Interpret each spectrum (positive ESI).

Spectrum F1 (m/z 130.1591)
1) [57.071, 24] "C4H9+ (C4H11N lost)"
2) [58.066, 2] "C3H8N+ (C5H12 lost)"
3) [72.081, 5] "C4H10N+ (C4H10 lost)"
4) [74.097, 2] "C4H12N+ (C4H8 lost)"
5) [85.102, 44] "C6H13+ (C2H7N lost)"
6) [86.105, 1]
7) [103.087, 4]
8) [130.159, 100] "C8H20N+ (precursor)"
What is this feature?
Composition C8H20N+; not identified further. Class: Organonitrogen compounds. It comes off at 309 s.

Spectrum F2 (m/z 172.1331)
1) [58.066, 10]
2) [59.050, 5] "C3H7O+"
3) [67.055, 46] "C5H7+"
4) [74.061, 37]
5) [81.070, 6] "C6H9+ (C3H9NO2 lost)"
6) [83.086, 8] "C6H11+ (C3H7NO2 lost)"
7) [86.061, 7]
8) [89.071, 8]
9) [95.086, 8] "C7H11+ (C2H7NO2 lost)"
10) [99.081, 13] "C6H11O+ (C3H7NO lost)"
11) [100.112, 14]
12) [109.101, 100] "C8H13+ (CH5NO2 lost)"
13) [110.105, 7]
14) [119.086, 7] "C9H11+ (2 H2O + NH3 lost)"
15) [126.091, 6]
16) [148.977, 9]
17) [155.106, 11] "C9H15O2+ (NH3 lost)"
18) [172.133, 7] "C9H18NO2+ (precursor)"
What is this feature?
Composition C9H18NO2+; not identified further. It comes off at 309 s.

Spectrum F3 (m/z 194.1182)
1) [58.066, 15] "C3H8N+"
2) [89.060, 42]
3) [98.061, 13] "C5H8NO+ (C6H8O lost)"
4) [128.019, 7]
5) [129.020, 23]
6) [130.017, 29]
7) [133.086, 7]
8) [133.101, 6] "C10H13+ (CH3NO2 lost)"
9) [135.044, 32] "C8H7O2+ (C3H9N lost)"
10) [135.081, 7] "C9H11O+ (C2H5NO lost)"
11) [148.027, 7]
12) [194.117, 100] "C11H16NO2+ (precursor)"
Identity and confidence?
C11H16NO2+; most likely C11H15NO2 as [M+H]+. No structure assigned. It comes off at 313 s.
Candidates for C11H15NO2 [M+H]+, with the chance of each: CNC(C)Cc1cccc(C(=O)O)c1 (in silico) 0.07; 1,3-Benzodioxolylbutanamine, CCC(N)Cc1ccc2c(c1)OCO2 0.04; something else 0.89

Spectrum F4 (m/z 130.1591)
1) [53.003, 4]
2) [57.071, 26] "C4H9+ (C4H11N lost)"
3) [58.066, 7] "C3H8N+ (C5H12 lost)"
4) [72.082, 11] "C4H10N+ (C4H10 lost)"
5) [73.065, 2]
6) [74.097, 4] "C4H12N+ (C4H8 lost)"
7) [75.056, 2]
8) [85.102, 44] "C6H13+ (C2H7N lost)"
9) [86.097, 2] "C5H12N+ (C3H8 lost)"
10) [86.105, 5]
11) [91.055, 1]
12) [103.087, 8]
13) [130.159, 100] "C8H20N+ (precursor)"
Best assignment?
Composition C8H20N+; not identified further. Class: Organonitrogen compounds. It comes off at 290 s.

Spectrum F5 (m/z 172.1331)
1) [58.066, 12]
2) [67.055, 50] "C5H7+"
3) [74.061, 40]
4) [83.086, 9] "C6H11+ (C3H7NO2 lost)"
5) [86.061, 5]
6) [89.072, 7]
7) [95.086, 7] "C7H11+ (C2H7NO2 lost)"
8) [99.081, 15] "C6H11O+ (C3H7NO lost)"
9) [100.112, 8]
10) [109.101, 100] "C8H13+ (CH5NO2 lost)"
11) [110.105, 7]
12) [111.081, 5] "C7H11O+ (C2H7NO lost)"
13) [119.086, 7] "C9H11+ (2 H2O + NH3 lost)"
14) [137.096, 5] "C9H13O+ (H2O + NH3 lost)"
15) [148.018, 5]
16) [148.977, 8]
17) [155.106, 12] "C9H15O2+ (NH3 lost)"
18) [172.133, 7] "C9H18NO2+ (precursor)"
Identity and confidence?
Composition C9H18NO2+; not identified further. It comes off at 290 s.

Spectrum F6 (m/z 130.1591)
1) [53.003, 2]
2) [57.071, 26] "C4H9+ (C4H11N lost)"
3) [58.066, 6] "C3H8N+ (C5H12 lost)"
4) [72.081, 9] "C4H10N+ (C4H10 lost)"
5) [73.065, 1]
6) [74.097, 7] "C4H12N+ (C4H8 lost)"
7) [85.102, 44] "C6H13+ (C2H7N lost)"
8) [86.097, 2] "C5H12N+ (C3H8 lost)"
9) [86.105, 4]
10) [89.060, 1]
11) [103.087, 7]
12) [130.159, 100] "C8H20N+ (precursor)"
What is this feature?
Composition C8H20N+; not identified further. Class: Organonitrogen compounds. It comes off at 308 s.

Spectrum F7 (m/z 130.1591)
1) [55.055, 2]
2) [57.071, 25] "C4H9+ (C4H11N lost)"
3) [58.066, 3] "C3H8N+ (C5H12 lost)"
4) [72.081, 6] "C4H10N+ (C4H10 lost)"
5) [73.065, 2]
6) [74.097, 5] "C4H12N+ (C4H8 lost)"
7) [85.102, 44] "C6H13+ (C2H7N lost)"
8) [86.105, 2]
9) [97.008, 1]
10) [103.087, 5]
11) [130.159, 100] "C8H20N+ (precursor)"
Annotation?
Composition C8H20N+; not identified further. Class: Organonitrogen compounds. It comes off at 290 s.

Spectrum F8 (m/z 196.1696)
1) [50.976, 22]
2) [55.055, 29] "C4H7+"
3) [55.973, 22]
4) [57.071, 33] "C4H9+"
5) [69.070, 100] "C5H9+"
6) [83.086, 47] "C6H11+"
7) [84.045, 30] "C4H6NO+"
8) [91.055, 37] "C7H7+"
9) [93.071, 34] "C7H9+"
10) [95.086, 39] "C7H11+"
11) [97.102, 27] "C7H13+ (C5H9NO lost)"
12) [98.080, 24]
13) [106.992, 40]
14) [125.003, 63]
15) [135.117, 26] "C10H15+ (C2H7NO lost)"
16) [141.001, 27]
17) [179.106, 40]
What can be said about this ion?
Composition C12H22NO+; not identified further. It comes off at 308 s.

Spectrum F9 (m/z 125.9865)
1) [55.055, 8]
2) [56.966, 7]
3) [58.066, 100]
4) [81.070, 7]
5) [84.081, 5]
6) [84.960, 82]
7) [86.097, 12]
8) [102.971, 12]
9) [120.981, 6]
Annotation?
Not annotated. It comes off at 307 s.

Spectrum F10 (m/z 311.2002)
1) [59.050, 9] "C3H7O+"
2) [71.086, 8] "C5H11+"
3) [100.112, 7]
4) [103.076, 4]
5) [195.117, 7] "C15H15+"
6) [208.088, 3]
7) [213.090, 5] "C14H13O2+ (C7H14 lost)"
8) [217.122, 3]
9) [223.112, 100] "C16H15O+ (C5H12O lost)"
10) [224.114, 16]
11) [231.138, 3]
12) [237.127, 3]
13) [241.122, 28] "C16H17O2+ (C5H10 lost)"
14) [293.190, 41] "C21H25O+ (H2O lost)"
15) [294.193, 6]
16) [311.200, 61] "C21H27O2+ (precursor)"
Which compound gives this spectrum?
[M+H]+ of C21H26O2: Cannabinol, CCCCCc1cc(O)c2c(c1)OC(C)(C)c1ccc(C)cc1-2, or an isomer much like it. Class: Benzopyrans. It comes off at 293 s.
Candidates for C21H26O2 [M+H]+, with the chance of each: Cannabinol, CCCCCc1cc(O)c2c(c1)OC(C)(C)c1ccc(C)cc1-2 0.36; Cannabinodiol, C=C(C)c1ccc(C)cc1-c1c(O)cc(CCCCC)cc1O 0.05; 6,6,10-trimethyl-3-pentylbenzo[c]chromen-1-ol, CCCCCc1cc(O)c2c(c1)OC(C)(C)c1cccc(C)c1-2 0.04; something else 0.55

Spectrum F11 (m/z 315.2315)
1) [69.071, 9] "C5H9+"
2) [81.071, 31] "C6H9+"
3) [93.070, 53] "C7H9+"
4) [107.086, 17] "C8H11+"
5) [109.101, 17] "C8H13+"
6) [123.044, 8] "C7H7O2+"
7) [123.117, 12] "C9H15+"
8) [135.117, 56] "C10H15+"
9) [181.122, 16] "C11H17O2+"
10) [193.122, 95] "C12H17O2+"
11) [194.126, 12]
12) [207.138, 15] "C13H19O2+"
13) [221.153, 17] "C14H21O2+ (C7H10 lost)"
14) [231.138, 12] "C15H19O2+ (C6H12 lost)"
15) [233.153, 18] "C15H21O2+ (C6H10 lost)"
16) [235.169, 21] "C15H23O2+ (C6H8 lost)"
17) [259.169, 46] "C17H23O2+ (C4H8 lost)"
18) [315.231, 100] "C21H31O2+ (precursor)"
Best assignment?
C21H31O2+; most likely C21H30O2 as [M+H]+. No structure assigned. It comes off at 297 s.
Candidates for C21H30O2 [M+H]+, with the chance of each: delta9-Tetrahydrocannabinol, CCCCCc1cc(O)c2c(c1)OC(C)(C)C1CCC(C)=CC21 0.21; Cannabidiol, C=C(C)C1CCC(C)=CC1c1c(O)cc(CCCCC)cc1O 0.19; Isotetrahydrocannabinol, C=C(C)C1CCC2(C)CC1c1c(O)cc(CCCCC)cc1O2 0.04; C=C(C)C1CCC=C(C)C1c1c(O)cc(CCCCC)cc1O 0.04; CC=CC1CCC(C)=CC1c1c(O)cc(CCCCC)cc1O 0.04; something else 0.48

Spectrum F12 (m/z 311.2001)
1) [71.086, 9] "C5H11+"
2) [100.112, 15]
3) [195.117, 11] "C15H15+"
4) [199.112, 3]
5) [213.090, 3]
6) [222.103, 4]
7) [223.111, 100] "C16H15O+ (C5H12O lost)"
8) [224.115, 19]
9) [231.139, 3]
10) [237.127, 8] "C17H17O+ (C4H10O lost)"
11) [241.122, 34] "C16H17O2+ (C5H10 lost)"
12) [242.125, 4]
13) [275.126, 3]
14) [293.138, 3]
15) [293.190, 41] "C21H25O+ (H2O lost)"
16) [294.193, 9]
17) [311.200, 82] "C21H27O2+ (precursor)"
Best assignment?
[M+H]+ of C21H26O2: Cannabinol, CCCCCc1cc(O)c2c(c1)OC(C)(C)c1ccc(C)cc1-2, or an isomer much like it. Class: Benzopyrans. It comes off at 304 s.
Candidates for C21H26O2 [M+H]+, with the chance of each: Cannabinol, CCCCCc1cc(O)c2c(c1)OC(C)(C)c1ccc(C)cc1-2 0.36; Cannabinodiol, C=C(C)c1ccc(C)cc1-c1c(O)cc(CCCCC)cc1O 0.05; 6,6,10-trimethyl-3-pentylbenzo[c]chromen-1-ol, CCCCCc1cc(O)c2c(c1)OC(C)(C)c1cccc(C)c1-2 0.04; something else 0.55

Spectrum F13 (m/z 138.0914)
1) [56.966, 41]
2) [67.055, 4]
3) [69.046, 17]
4) [81.070, 9] "C6H9+ (C2H3NO lost)"
5) [92.050, 5] "C6H6N+ (C2H6O lost)"
6) [93.070, 12] "C7H9+ (CH3NO lost)"
7) [95.086, 10] "C7H11+ (HNCO lost)"
8) [97.065, 13] "C6H9O+ (C2H3N lost)"
9) [109.053, 70] "C6H7NO+•"
10) [110.060, 100] "C6H8NO+ (C2H4 lost)"
11) [111.044, 3]
12) [111.064, 7]
13) [113.964, 8]
14) [121.040, 24]
15) [121.065, 9] "C8H9O+ (NH3 lost)"
16) [121.101, 6]
17) [138.091, 61] "C8H12NO+ (precursor)"
What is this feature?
C8H12NO+; most likely C8H11NO as [M+H]+. No structure assigned. It comes off at 315 s.
Candidates for C8H11NO [M+H]+, with the chance of each: 4-(ethylamino)phenol, CCNc1ccc(O)cc1 0.15; something else 0.85

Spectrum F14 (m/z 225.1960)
1) [58.066, 5] "C3H8N+"
2) [69.046, 10] "C3H5N2+"
3) [93.071, 6] "C7H9+"
4) [113.964, 6]
5) [165.055, 6]
6) [207.185, 100] "C13H23N2+ (H2O lost)"
7) [208.189, 15]
8) [225.196, 45] "C13H25N2O+ (precursor)"
Annotation?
C13H25N2O+; most likely C13H24N2O as [M+H]+. No structure assigned. It comes off at 298 s.
Candidates for C13H24N2O [M+H]+, with the chance of each: 1-(1H-imidazol-2-yl)decan-1-ol, CCCCCCCCCC(O)c1ncc[nH]1 0.36; 1-(1H-imidazol-2-yl)decan-2-ol, CCCCCCCCC(O)Cc1ncc[nH]1 0.12; CCCCCCCCCC(O)c1cnc[nH]1 (in silico) 0.04; something else 0.48

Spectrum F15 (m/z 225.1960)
1) [69.046, 11] "C3H5N2+"
2) [93.070, 7] "C7H9+"
3) [113.964, 8]
4) [121.065, 5] "C8H9O+"
5) [131.974, 5]
6) [159.969, 6]
7) [165.055, 6]
8) [207.186, 100] "C13H23N2+ (H2O lost)"
9) [208.189, 16]
10) [225.196, 43] "C13H25N2O+ (precursor)"
Annotation?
C13H25N2O+; most likely C13H24N2O as [M+H]+. No structure assigned. It comes off at 308 s.
Candidates for C13H24N2O [M+H]+, with the chance of each: 1-(1H-imidazol-2-yl)decan-1-ol, CCCCCCCCCC(O)c1ncc[nH]1 0.36; 1-(1H-imidazol-2-yl)decan-2-ol, CCCCCCCCC(O)Cc1ncc[nH]1 0.12; CCCCCCCCCC(O)c1cnc[nH]1 (in silico) 0.04; something else 0.48

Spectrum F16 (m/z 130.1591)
1) [53.003, 2]
2) [57.071, 24] "C4H9+ (C4H11N lost)"
3) [58.066, 5] "C3H8N+ (C5H12 lost)"
4) [72.081, 5] "C4H10N+ (C4H10 lost)"
5) [74.097, 4] "C4H12N+ (C4H8 lost)"
6) [75.056, 2]
7) [85.102, 41] "C6H13+ (C2H7N lost)"
8) [103.087, 5]
9) [130.159, 100] "C8H20N+ (precursor)"
Which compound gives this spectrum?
Composition C8H20N+; not identified further. Class: Organonitrogen compounds. It comes off at 299 s.

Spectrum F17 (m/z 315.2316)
1) [81.071, 27] "C6H9+"
2) [93.070, 44] "C7H9+"
3) [107.086, 13] "C8H11+"
4) [109.102, 17] "C8H13+"
5) [123.044, 7] "C7H7O2+"
6) [123.117, 11] "C9H15+"
7) [135.117, 53] "C10H15+"
8) [181.122, 15] "C11H17O2+"
9) [193.122, 78] "C12H17O2+"
10) [194.126, 9]
11) [207.138, 9] "C13H19O2+"
12) [221.153, 13] "C14H21O2+ (C7H10 lost)"
13) [231.139, 11]
14) [233.154, 21] "C15H21O2+ (C6H10 lost)"
15) [235.169, 24] "C15H23O2+ (C6H8 lost)"
16) [247.169, 8] "C16H23O2+ (C5H8 lost)"
17) [259.169, 42] "C17H23O2+ (C4H8 lost)"
18) [315.231, 100] "C21H31O2+ (precursor)"
What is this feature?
C21H31O2+; most likely C21H30O2 as [M+H]+. No structure assigned. It comes off at 307 s.
Candidates for C21H30O2 [M+H]+, with the chance of each: delta9-Tetrahydrocannabinol, CCCCCc1cc(O)c2c(c1)OC(C)(C)C1CCC(C)=CC21 0.21; Cannabidiol, C=C(C)C1CCC(C)=CC1c1c(O)cc(CCCCC)cc1O 0.19; Isotetrahydrocannabinol, C=C(C)C1CCC2(C)CC1c1c(O)cc(CCCCC)cc1O2 0.04; C=C(C)C1CCC=C(C)C1c1c(O)cc(CCCCC)cc1O 0.04; CC=CC1CCC(C)=CC1c1c(O)cc(CCCCC)cc1O 0.04; something else 0.48

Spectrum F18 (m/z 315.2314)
1) [69.071, 12] "C5H9+"
2) [81.071, 31] "C6H9+"
3) [93.070, 53] "C7H9+"
4) [107.086, 15] "C8H11+"
5) [109.101, 18] "C8H13+"
6) [123.117, 12] "C9H15+"
7) [135.117, 58] "C10H15+"
8) [181.123, 17] "C11H17O2+"
9) [193.122, 100] "C12H17O2+"
10) [194.126, 14]
11) [207.138, 12] "C13H19O2+"
12) [221.154, 13] "C14H21O2+ (C7H10 lost)"
13) [231.138, 10] "C15H19O2+ (C6H12 lost)"
14) [233.153, 21] "C15H21O2+ (C6H10 lost)"
15) [235.169, 21] "C15H23O2+ (C6H8 lost)"
16) [259.169, 42] "C17H23O2+ (C4H8 lost)"
17) [260.172, 10]
18) [315.231, 84] "C21H31O2+ (precursor)"
What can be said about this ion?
C21H31O2+; most likely C21H30O2 as [M+H]+. No structure assigned. It comes off at 291 s.
Candidates for C21H30O2 [M+H]+, with the chance of each: delta9-Tetrahydrocannabinol, CCCCCc1cc(O)c2c(c1)OC(C)(C)C1CCC(C)=CC21 0.21; Cannabidiol, C=C(C)C1CCC(C)=CC1c1c(O)cc(CCCCC)cc1O 0.19; Isotetrahydrocannabinol, C=C(C)C1CCC2(C)CC1c1c(O)cc(CCCCC)cc1O2 0.04; C=C(C)C1CCC=C(C)C1c1c(O)cc(CCCCC)cc1O 0.04; CC=CC1CCC(C)=CC1c1c(O)cc(CCCCC)cc1O 0.04; something else 0.48

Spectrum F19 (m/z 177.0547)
1) [88.022, 3]
2) [125.003, 5]
3) [149.023, 100] "C8H5O3+ (C2H4 lost)"
4) [150.027, 8]
Annotation?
[M+H-H2O]+ of C10H10O4: Monoethyl phthalate, CCOC(=O)c1ccccc1C(=O)O, or an isomer much like it. It comes off at 316 s.
Candidates for C10H10O4 [M+H-H2O]+, with the chance of each: Monoethyl phthalate, CCOC(=O)c1ccccc1C(=O)O 0.46; something else 0.54

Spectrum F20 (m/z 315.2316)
1) [69.071, 10] "C5H9+"
2) [81.070, 33] "C6H9+"
3) [93.070, 53] "C7H9+"
4) [107.086, 14] "C8H11+"
5) [109.101, 16] "C8H13+"
6) [123.117, 14] "C9H15+"
7) [135.117, 51] "C10H15+"
8) [136.120, 10]
9) [181.122, 17] "C11H17O2+"
10) [193.122, 100] "C12H17O2+"
11) [194.125, 13]
12) [207.138, 16] "C13H19O2+"
13) [221.154, 12] "C14H21O2+ (C7H10 lost)"
14) [231.138, 10] "C15H19O2+ (C6H12 lost)"
15) [233.153, 19] "C15H21O2+ (C6H10 lost)"
16) [235.169, 19] "C15H23O2+ (C6H8 lost)"
17) [259.169, 42] "C17H23O2+ (C4H8 lost)"
18) [315.231, 88] "C21H31O2+ (precursor)"
What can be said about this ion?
C21H31O2+; most likely C21H30O2 as [M+H]+. No structure assigned. It comes off at 310 s.
Candidates for C21H30O2 [M+H]+, with the chance of each: delta9-Tetrahydrocannabinol, CCCCCc1cc(O)c2c(c1)OC(C)(C)C1CCC(C)=CC21 0.21; Cannabidiol, C=C(C)C1CCC(C)=CC1c1c(O)cc(CCCCC)cc1O 0.19; Isotetrahydrocannabinol, C=C(C)C1CCC2(C)CC1c1c(O)cc(CCCCC)cc1O2 0.04; C=C(C)C1CCC=C(C)C1c1c(O)cc(CCCCC)cc1O 0.04; CC=CC1CCC(C)=CC1c1c(O)cc(CCCCC)cc1O 0.04; something else 0.48

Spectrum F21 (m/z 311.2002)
1) [71.086, 8] "C5H11+"
2) [89.060, 3]
3) [100.113, 10]
4) [169.102, 4]
5) [195.117, 8] "C15H15+"
6) [205.122, 3]
7) [217.121, 3]
8) [222.103, 4]
9) [223.112, 100] "C16H15O+ (C5H12O lost)"
10) [224.115, 12]
11) [233.117, 3]
12) [237.128, 6] "C17H17O+ (C4H10O lost)"
13) [241.122, 32] "C16H17O2+ (C5H10 lost)"
14) [293.138, 3]
15) [293.190, 36] "C21H25O+ (H2O lost)"
16) [294.194, 6]
17) [311.200, 67] "C21H27O2+ (precursor)"
Which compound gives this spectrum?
[M+H]+ of C21H26O2: Cannabinol, CCCCCc1cc(O)c2c(c1)OC(C)(C)c1ccc(C)cc1-2, or an isomer much like it. Class: Benzopyrans. It comes off at 313 s.
Candidates for C21H26O2 [M+H]+, with the chance of each: Cannabinol, CCCCCc1cc(O)c2c(c1)OC(C)(C)c1ccc(C)cc1-2 0.36; Cannabinodiol, C=C(C)c1ccc(C)cc1-c1c(O)cc(CCCCC)cc1O 0.05; 6,6,10-trimethyl-3-pentylbenzo[c]chromen-1-ol, CCCCCc1cc(O)c2c(c1)OC(C)(C)c1cccc(C)c1-2 0.04; something else 0.55

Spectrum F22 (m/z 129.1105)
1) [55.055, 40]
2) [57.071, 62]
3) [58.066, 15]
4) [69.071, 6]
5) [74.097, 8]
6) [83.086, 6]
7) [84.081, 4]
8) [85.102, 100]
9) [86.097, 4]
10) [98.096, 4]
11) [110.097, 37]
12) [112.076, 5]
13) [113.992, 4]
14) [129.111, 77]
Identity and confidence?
Unassigned. It comes off at 297 s.

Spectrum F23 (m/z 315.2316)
1) [69.071, 9] "C5H9+"
2) [81.070, 28] "C6H9+"
3) [93.070, 46] "C7H9+"
4) [107.086, 16] "C8H11+"
5) [109.101, 18] "C8H13+"
6) [123.044, 10] "C7H7O2+"
7) [123.117, 11] "C9H15+"
8) [135.117, 51] "C10H15+"
9) [136.120, 9]
10) [181.122, 15] "C11H17O2+"
11) [193.122, 100] "C12H17O2+"
12) [194.126, 15]
13) [207.138, 14] "C13H19O2+"
14) [221.153, 13] "C14H21O2+ (C7H10 lost)"
15) [233.153, 16] "C15H21O2+ (C6H10 lost)"
16) [235.169, 17] "C15H23O2+ (C6H8 lost)"
17) [259.169, 33] "C17H23O2+ (C4H8 lost)"
18) [315.231, 79] "C21H31O2+ (precursor)"
Annotation?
C21H31O2+; most likely C21H30O2 as [M+H]+. No structure assigned. It comes off at 300 s.
Candidates for C21H30O2 [M+H]+, with the chance of each: delta9-Tetrahydrocannabinol, CCCCCc1cc(O)c2c(c1)OC(C)(C)C1CCC(C)=CC21 0.21; Cannabidiol, C=C(C)C1CCC(C)=CC1c1c(O)cc(CCCCC)cc1O 0.19; Isotetrahydrocannabinol, C=C(C)C1CCC2(C)CC1c1c(O)cc(CCCCC)cc1O2 0.04; C=C(C)C1CCC=C(C)C1c1c(O)cc(CCCCC)cc1O 0.04; CC=CC1CCC(C)=CC1c1c(O)cc(CCCCC)cc1O 0.04; something else 0.48

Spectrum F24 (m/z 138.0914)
1) [55.055, 4]
2) [56.966, 40]
3) [67.055, 6] "C5H7+ (C3H5NO lost)"
4) [69.045, 14]
5) [81.070, 13] "C6H9+ (C2H3NO lost)"
6) [93.070, 15] "C7H9+ (CH3NO lost)"
7) [95.086, 8] "C7H11+ (HNCO lost)"
8) [97.065, 24] "C6H9O+ (C2H3N lost)"
9) [109.052, 78] "C6H7NO+•"
10) [110.060, 100] "C6H8NO+ (C2H4 lost)"
11) [111.064, 6]
12) [121.040, 23]
13) [121.065, 10] "C8H9O+ (NH3 lost)"
14) [121.101, 7]
15) [131.974, 3]
16) [138.091, 73] "C8H12NO+ (precursor)"
What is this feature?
C8H12NO+; most likely C8H11NO as [M+H]+. No structure assigned. It comes off at 305 s.
Candidates for C8H11NO [M+H]+, with the chance of each: 4-(ethylamino)phenol, CCNc1ccc(O)cc1 0.15; something else 0.85

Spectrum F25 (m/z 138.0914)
1) [56.943, 3]
2) [56.966, 31]
3) [69.045, 15]
4) [79.055, 7] "C6H7+ (C2H5NO lost)"
5) [81.070, 10] "C6H9+ (C2H3NO lost)"
6) [91.054, 3]
7) [93.070, 11] "C7H9+ (CH3NO lost)"
8) [95.086, 11] "C7H11+ (HNCO lost)"
9) [97.065, 20] "C6H9O+ (C2H3N lost)"
10) [109.053, 67] "C6H7NO+•"
11) [110.060, 100] "C6H8NO+ (C2H4 lost)"
12) [111.063, 7]
13) [113.964, 8]
14) [121.040, 22]
15) [121.065, 9] "C8H9O+ (NH3 lost)"
16) [138.091, 58] "C8H12NO+ (precursor)"
What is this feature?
C8H12NO+; most likely C8H11NO as [M+H]+. No structure assigned. It comes off at 294 s.
Candidates for C8H11NO [M+H]+, with the chance of each: 4-(ethylamino)phenol, CCNc1ccc(O)cc1 0.15; something else 0.85

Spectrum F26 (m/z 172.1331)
1) [58.066, 11]
2) [67.055, 49] "C5H7+"
3) [74.061, 39]
4) [81.071, 6] "C6H9+ (C3H9NO2 lost)"
5) [83.086, 8] "C6H11+ (C3H7NO2 lost)"
6) [86.061, 10]
7) [89.071, 8]
8) [95.086, 6] "C7H11+ (C2H7NO2 lost)"
9) [99.081, 16] "C6H11O+ (C3H7NO lost)"
10) [100.112, 11]
11) [109.101, 100] "C8H13+ (CH5NO2 lost)"
12) [110.105, 7]
13) [119.086, 5] "C9H11+ (2 H2O + NH3 lost)"
14) [126.092, 5]
15) [137.096, 6] "C9H13O+ (H2O + NH3 lost)"
16) [148.977, 9]
17) [155.107, 12] "C9H15O2+ (NH3 lost)"
18) [172.133, 8] "C9H18NO2+ (precursor)"
Best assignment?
Composition C9H18NO2+; not identified further. It comes off at 300 s.

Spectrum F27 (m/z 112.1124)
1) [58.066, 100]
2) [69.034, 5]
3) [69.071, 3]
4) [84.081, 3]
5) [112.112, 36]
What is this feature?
No annotation. It comes off at 309 s.

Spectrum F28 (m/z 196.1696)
1) [69.071, 1] "C5H9+"
2) [81.070, 1] "C6H9+"
3) [95.086, 1] "C7H11+"
4) [196.169, 100] "C12H22NO+ (precursor)"
Which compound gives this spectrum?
Composition C12H22NO+; not identified further. It comes off at 299 s.

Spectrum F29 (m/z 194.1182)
1) [58.066, 19] "C3H8N+"
2) [89.060, 43]
3) [95.086, 6] "C7H11+ (C4H5NO2 lost)"
4) [98.060, 16] "C5H8NO+ (C6H8O lost)"
5) [107.086, 6] "C8H11+ (C3H5NO2 lost)"
6) [128.019, 7]
7) [129.020, 23]
8) [130.017, 36]
9) [133.086, 9]
10) [133.101, 6] "C10H13+ (CH3NO2 lost)"
11) [135.044, 39] "C8H7O2+ (C3H9N lost)"
12) [147.031, 7]
13) [148.027, 11]
14) [194.117, 100] "C11H16NO2+ (precursor)"
Identity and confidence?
C11H16NO2+; most likely C11H15NO2 as [M+H]+. No structure assigned. It comes off at 296 s.
Candidates for C11H15NO2 [M+H]+, with the chance of each: CNC(C)Cc1cccc(C(=O)O)c1 (in silico) 0.07; 1,3-Benzodioxolylbutanamine, CCC(N)Cc1ccc2c(c1)OCO2 0.04; something else 0.89

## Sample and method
Species named by the depositors: Water
Material: drinking water passive sampler extract
Method: in-house method, reversed-phase LC-HRMS
